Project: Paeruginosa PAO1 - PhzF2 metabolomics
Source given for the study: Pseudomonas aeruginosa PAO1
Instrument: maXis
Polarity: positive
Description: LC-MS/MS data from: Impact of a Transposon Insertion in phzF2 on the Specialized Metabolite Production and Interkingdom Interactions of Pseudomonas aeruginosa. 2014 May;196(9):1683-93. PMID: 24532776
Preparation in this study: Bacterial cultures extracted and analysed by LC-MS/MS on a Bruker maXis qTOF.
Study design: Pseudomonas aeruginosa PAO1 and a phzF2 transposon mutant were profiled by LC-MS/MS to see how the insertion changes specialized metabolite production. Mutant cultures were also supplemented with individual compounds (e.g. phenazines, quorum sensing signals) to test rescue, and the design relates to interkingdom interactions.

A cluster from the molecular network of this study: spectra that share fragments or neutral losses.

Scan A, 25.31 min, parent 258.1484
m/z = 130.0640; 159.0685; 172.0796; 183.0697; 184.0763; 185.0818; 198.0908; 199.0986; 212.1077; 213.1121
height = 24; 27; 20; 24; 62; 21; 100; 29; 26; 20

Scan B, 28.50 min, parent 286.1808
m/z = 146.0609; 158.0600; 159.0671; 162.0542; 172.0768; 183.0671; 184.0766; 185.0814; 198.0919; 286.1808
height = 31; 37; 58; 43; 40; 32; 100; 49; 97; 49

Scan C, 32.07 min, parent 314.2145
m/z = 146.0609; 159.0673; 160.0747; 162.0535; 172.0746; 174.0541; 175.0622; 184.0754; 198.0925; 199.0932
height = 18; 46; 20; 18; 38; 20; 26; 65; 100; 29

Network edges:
B vs A: delta m/z 28.0323, +C2H4
C vs B: delta m/z 28.0338, +C2H4

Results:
B: Level 2: C18H23NO2 | [M+H]+ | CCCCCC=CCc1c(C)c(O)c2ccccc2[n+]1[O-] No standard was run, so an isomer is possible.
A: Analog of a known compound (CCCCCC=CCc1c(C)c(O)c2ccccc2[n+]1[O-]); mass difference -28.0313, -C2H4. So [M+H]+ of C16H19NO2. Treat the relationship as a lead only.
C: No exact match. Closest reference: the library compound, CCCCCC=CCc1c(C)c(O)c2ccccc2[n+]1[O-] ([M+H]+ 286.1802), shifted by +28.0313 (+C2H4). Formula C20H27NO2, [M+H]+. Treat the relationship as a lead only.
